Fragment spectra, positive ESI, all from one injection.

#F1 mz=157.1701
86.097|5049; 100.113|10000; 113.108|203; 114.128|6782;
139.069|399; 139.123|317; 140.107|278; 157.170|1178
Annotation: Ion C9H21N2+, likely [M+H]+ of C9H20N2; structure open. Retention 20 s.
Assigned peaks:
86.097: C5H12N+ (loss of C4H9N)
100.113: C6H14N+ (loss of C3H7N)
114.128: C7H16N+ (loss of C2H5N)
157.170: C9H21N2+ (precursor)

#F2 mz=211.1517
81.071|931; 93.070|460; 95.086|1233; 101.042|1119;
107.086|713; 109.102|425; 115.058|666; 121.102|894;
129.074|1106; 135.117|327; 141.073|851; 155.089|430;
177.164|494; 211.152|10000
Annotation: Composition C13H23S+; not identified further. Retention 40 s.
Assigned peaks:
81.071: C6H9+
93.070: C7H9+
95.086: C7H11+
101.042: C5H9S+
107.086: C8H11+
109.102: C8H13+
115.058: C6H11S+ (loss of C7H12)
121.102: C9H13+ (loss of C4H10S)
129.074: C7H13S+ (loss of C6H10)
135.117: C10H15+ (loss of C3H8S)
141.073: C8H13S+ (loss of C5H10)
155.089: C9H15S+ (loss of C4H8)
177.164: C13H21+ (loss of H2S)
211.152: C13H23S+ (precursor)

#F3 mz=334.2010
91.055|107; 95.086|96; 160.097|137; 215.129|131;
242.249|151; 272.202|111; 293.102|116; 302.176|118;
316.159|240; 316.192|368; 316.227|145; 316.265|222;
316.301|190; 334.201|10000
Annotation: Composition C19H28NO4+; not identified further. Retention 41 s.
Assigned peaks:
91.055: C7H7+
95.086: C7H11+
160.097: C7H14NO3+
215.129: C11H19O4+
272.202: C18H26NO+ (loss of CH2O3)
302.176: C18H24NO3+ (loss of CH4O)
316.192: C19H26NO3+ (loss of H2O)
334.201: C19H28NO4+ (precursor)
Possible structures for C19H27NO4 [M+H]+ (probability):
Drotebanol, COc1ccc2c(c1OC)C13CCN(C)C(C2)C1(O)CCC(O)C3 7%
Methiosetin, CC(O)C1C(=O)C(=C(O)C2C(C)C=CC3CCCCC32)C(=O)N1C 4%
none of these 89%

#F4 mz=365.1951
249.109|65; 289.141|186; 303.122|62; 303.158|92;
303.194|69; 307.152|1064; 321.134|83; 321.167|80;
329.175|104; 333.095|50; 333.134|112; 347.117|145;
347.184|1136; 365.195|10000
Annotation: Ion C18H30NaO6+, likely [M+Na]+ of C18H30O6; structure open. Retention 44 s.
Assigned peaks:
289.141: C15H22NaO4+ (loss of C3H8O2)
303.158: C16H24NaO4+ (loss of C2H6O2)
303.194: C17H28NaO3+ (loss of CH2O3)
307.152: C15H24NaO5+ (loss of C3H6O)
347.184: C18H28NaO5+ (loss of H2O)
365.195: C18H30NaO6+ (precursor)
Possible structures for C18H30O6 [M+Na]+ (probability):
2,3-Dinor-TXB2 (LMFA03030003), CCCCCC(O)C=CC1OC(O)CC(O)C1CC=CCC(=O)O 6%
2,3-Dinor-6-keto-prostaglandin F1 a, CCCCCC(O)C=CC1C(O)CC(O)C1CC(=O)CCC(=O)O 5%
none of these 89%

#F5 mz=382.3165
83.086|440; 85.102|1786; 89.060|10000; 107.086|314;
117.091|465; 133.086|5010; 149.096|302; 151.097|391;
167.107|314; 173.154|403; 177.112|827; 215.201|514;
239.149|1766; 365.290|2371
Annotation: Ion C19H44NO6+, likely [M+NH4]+ of C19H40O6; structure open. Retention 51 s.
Assigned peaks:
83.086: C6H11+
85.102: C6H13+
89.060: C4H9O2+
117.091: C6H13O2+
133.086: C6H13O3+
173.154: C10H21O2+
177.112: C8H17O4+
239.149: C10H23O6+
365.290: C19H41O6+ (loss of NH3)
Possible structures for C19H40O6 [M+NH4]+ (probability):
3,6,9,12,15-Pentaoxatetracosan-1-ol, CCCCCCCCCOCCOCCOCCOCCOCCO 30%
CC(C)CCCCCCOCCOCCOCCOCCOCCO 5%
CCCCCC(C)CCOCCOCCOCCOCCOCCO 3%
none of these 62%

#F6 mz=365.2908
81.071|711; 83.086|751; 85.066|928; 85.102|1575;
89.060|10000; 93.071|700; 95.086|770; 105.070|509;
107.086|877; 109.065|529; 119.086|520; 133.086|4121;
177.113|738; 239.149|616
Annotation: Ion C19H41O6+, likely [M+H]+ of C19H40O6; structure open. Retention 52 s.
Assigned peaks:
81.071: C6H9+
83.086: C6H11+
85.066: C5H9O+
85.102: C6H13+
89.060: C4H9O2+
93.071: C7H9+
95.086: C7H11+
105.070: C8H9+
107.086: C8H11+
109.065: C7H9O+
119.086: C9H11+
133.086: C6H13O3+
177.113: C8H17O4+
239.149: C10H23O6+
Possible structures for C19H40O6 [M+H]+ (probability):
3,6,9,12,15-Pentaoxatetracosan-1-ol, CCCCCCCCCOCCOCCOCCOCCOCCO 25%
CCCCCC(C)CCOCCOCCOCCOCCOCCO 6%
CCCCCCC(C)COCCOCCOCCOCCOCCO 4%
CC(C)CCCCCCOCCOCCOCCOCCOCCO 4%
CCC(C)CCCCCOCCOCCOCCOCCOCCO 3%
none of these 58%

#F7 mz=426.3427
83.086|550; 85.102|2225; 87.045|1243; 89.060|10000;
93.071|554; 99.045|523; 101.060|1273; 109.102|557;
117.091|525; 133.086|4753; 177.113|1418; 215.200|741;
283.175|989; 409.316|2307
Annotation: Ion C21H48NO7+, likely [M+NH4]+ of C21H44O7; structure open. Retention 54 s.
Assigned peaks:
83.086: C6H11+
85.102: C6H13+
87.045: C4H7O2+
89.060: C4H9O2+
93.071: C7H9+
99.045: C5H7O2+
101.060: C5H9O2+
109.102: C8H13+
117.091: C6H13O2+
133.086: C6H13O3+
177.113: C8H17O4+
283.175: C12H27O7+
Possible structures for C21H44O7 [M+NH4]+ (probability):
CCCCCCCCCOCCOCCOCCOCCOCCOCCO 49%
none of these 51%

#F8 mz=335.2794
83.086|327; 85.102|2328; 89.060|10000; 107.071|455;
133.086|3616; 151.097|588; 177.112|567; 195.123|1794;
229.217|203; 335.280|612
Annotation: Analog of Tetraethyleneglycol monobutyl ether (CCCCOCCOCCOCCOCCO); mass difference +84.0939, +C6H12. 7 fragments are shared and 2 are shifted. Ion C18H39O5+, neutral C18H38O5. The link is tentative. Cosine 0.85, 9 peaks. Retention 56 s.
Assigned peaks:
83.086: C6H11+
107.071: C4H11O3+
151.097: C6H15O4+
195.123: C8H19O5+
229.217: C14H29O2+
335.280: C18H39O5+ (precursor)

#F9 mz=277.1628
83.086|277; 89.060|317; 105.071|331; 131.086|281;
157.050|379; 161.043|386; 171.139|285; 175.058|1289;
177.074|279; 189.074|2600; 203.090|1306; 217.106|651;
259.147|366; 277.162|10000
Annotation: Composition C17H25OS+; not identified further. Retention 57 s.
Assigned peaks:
83.086: C6H11+
105.071: C8H9+
131.086: C10H11+
161.043: C10H9S+
175.058: C11H11S+
177.074: C11H13S+
189.074: C12H13S+ (loss of C5H12O)
203.090: C13H15S+ (loss of C4H10O)
217.106: C14H17S+ (loss of C3H8O)
277.162: C17H25OS+ (precursor)

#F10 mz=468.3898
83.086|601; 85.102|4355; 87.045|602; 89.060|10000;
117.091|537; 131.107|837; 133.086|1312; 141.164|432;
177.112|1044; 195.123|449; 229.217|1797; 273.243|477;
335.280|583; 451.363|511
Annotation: Ion C24H54NO7+, likely [M+NH4]+ of C24H50O7; structure open. Class: Organooxygen compounds. Retention 60 s.
Assigned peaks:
83.086: C6H11+
85.102: C6H13+
87.045: C4H7O2+
117.091: C6H13O2+
131.107: C7H15O2+
141.164: C10H21+
195.123: C8H19O5+
229.217: C14H29O2+
335.280: C18H39O5+
451.363: C24H51O7+ (loss of NH3)

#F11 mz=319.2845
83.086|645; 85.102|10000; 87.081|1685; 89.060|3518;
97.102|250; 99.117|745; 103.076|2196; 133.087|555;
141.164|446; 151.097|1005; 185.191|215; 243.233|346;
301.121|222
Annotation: Composition C18H39O4+; not identified further. Retention 64 s.
Assigned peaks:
83.086: C6H11+
85.102: C6H13+
87.081: C5H11O+
99.117: C7H15+
103.076: C5H11O2+
141.164: C10H21+
151.097: C6H15O4+

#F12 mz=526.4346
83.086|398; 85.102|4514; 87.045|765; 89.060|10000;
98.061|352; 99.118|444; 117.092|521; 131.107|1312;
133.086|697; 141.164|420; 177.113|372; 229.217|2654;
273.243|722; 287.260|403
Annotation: Ion C27H60NO8+, likely [M+NH4]+ of C27H56O8; structure open. Retention 66 s.
Assigned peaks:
85.102: C6H13+
87.045: C4H7O2+
99.118: C7H15+
117.092: C6H13O2+
131.107: C7H15O2+
141.164: C10H21+
229.217: C14H29O2+
273.243: C16H33O3+
287.260: C17H35O3+

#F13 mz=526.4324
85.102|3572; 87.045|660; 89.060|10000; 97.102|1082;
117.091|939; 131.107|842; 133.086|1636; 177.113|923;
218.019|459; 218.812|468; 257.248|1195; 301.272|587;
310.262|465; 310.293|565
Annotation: Ion C27H60NO8+, likely [M+NH4]+ of C27H56O8; structure open. Retention 301 s.
Assigned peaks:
85.102: C6H13+
87.045: C4H7O2+
97.102: C7H13+
117.091: C6H13O2+
131.107: C7H15O2+
257.248: C16H33O2+

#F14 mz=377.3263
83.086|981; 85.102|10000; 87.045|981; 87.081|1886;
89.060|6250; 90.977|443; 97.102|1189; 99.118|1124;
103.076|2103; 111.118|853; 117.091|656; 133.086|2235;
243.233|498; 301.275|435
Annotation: Composition C21H45O5+; not identified further. Retention 312 s.
Assigned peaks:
83.086: C6H11+
85.102: C6H13+
87.045: C4H7O2+
87.081: C5H11O+
97.102: C7H13+
99.118: C7H15+
103.076: C5H11O2+
111.118: C8H15+
117.091: C6H13O2+
243.233: C15H31O2+
301.275: C18H37O3+ (loss of C3H8O2)

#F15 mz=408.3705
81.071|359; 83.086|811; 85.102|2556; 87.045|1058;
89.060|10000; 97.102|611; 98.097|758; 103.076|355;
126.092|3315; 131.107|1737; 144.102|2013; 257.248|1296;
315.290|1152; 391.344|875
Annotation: Composition C22H50NO5+; not identified further. Class: Organooxygen compounds. Retention 385 s.
Assigned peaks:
83.086: C6H11+
85.102: C6H13+
87.045: C4H7O2+
97.102: C7H13+
131.107: C7H15O2+
315.290: C19H39O3+ (loss of C3H11NO2)
391.344: C22H47O5+ (loss of NH3)

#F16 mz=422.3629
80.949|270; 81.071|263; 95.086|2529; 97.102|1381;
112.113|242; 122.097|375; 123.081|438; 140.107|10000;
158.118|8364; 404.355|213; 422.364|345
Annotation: Level 3: related to FA 18:1 amide of gamma-aminobutyric acid, with +C4H6 (+54.0470 Da). 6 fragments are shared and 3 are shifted. That gives C26H47NO3 ([M+H]+). The scaffold is a hypothesis. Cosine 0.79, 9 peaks. Retention 425 s.
Assigned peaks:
81.071: C6H9+
95.086: C7H11+
97.102: C7H13+
140.107: C8H14NO+
158.118: C8H16NO2+
422.364: C26H48NO3+ (precursor)

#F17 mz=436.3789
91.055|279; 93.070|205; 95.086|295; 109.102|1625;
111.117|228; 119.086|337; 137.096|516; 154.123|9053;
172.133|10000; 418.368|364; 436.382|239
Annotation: Ion C27H50NO3+, likely [M+H]+ of C27H49NO3; structure open. Retention 462 s.
Assigned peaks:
109.102: C8H13+
137.096: C9H13O+
154.123: C9H16NO+
172.133: C9H18NO2+
436.382: C27H50NO3+ (precursor)

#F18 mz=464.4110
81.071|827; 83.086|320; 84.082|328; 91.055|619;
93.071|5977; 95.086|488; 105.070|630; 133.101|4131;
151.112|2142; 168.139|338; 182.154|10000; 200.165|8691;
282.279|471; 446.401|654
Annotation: Composition C29H54NO3+; not identified further. Retention 530 s.
Assigned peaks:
81.071: C6H9+
91.055: C7H7+
93.071: C7H9+
95.086: C7H11+
105.070: C8H9+
133.101: C10H13+
151.112: C10H15O+
182.154: C11H20NO+
200.165: C11H22NO2+
282.279: C18H36NO+
446.401: C29H52NO2+ (loss of H2O)

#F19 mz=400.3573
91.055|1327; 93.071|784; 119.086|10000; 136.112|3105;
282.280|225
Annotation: Composition C27H46NO+; not identified further. Retention 591 s.
Assigned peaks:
91.055: C7H7+
93.071: C7H9+
119.086: C9H11+
136.112: C9H14N+

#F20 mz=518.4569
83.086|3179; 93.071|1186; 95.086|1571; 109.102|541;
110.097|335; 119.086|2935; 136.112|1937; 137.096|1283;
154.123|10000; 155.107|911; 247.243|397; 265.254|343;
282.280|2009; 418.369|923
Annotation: Composition C33H60NO3+; not identified further. Retention 658 s.
Assigned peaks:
83.086: C6H11+
93.071: C7H9+
95.086: C7H11+
109.102: C8H13+
119.086: C9H11+
136.112: C9H14N+
137.096: C9H13O+
154.123: C9H16NO+
155.107: C9H15O2+
282.280: C18H36NO+
418.369: C27H48NO2+

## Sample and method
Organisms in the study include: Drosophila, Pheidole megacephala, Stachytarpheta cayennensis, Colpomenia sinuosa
Mass spectrometer: Q Exactive
Preparation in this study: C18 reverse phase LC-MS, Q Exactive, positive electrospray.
Sample metadata: method: C18 reverse phase, positive mode, Q Exactive; material: seawater dissolved organic matter; latitude and longitude as deposited: 21.64 N, 158.07 W; extract: methanol (100%)
Study: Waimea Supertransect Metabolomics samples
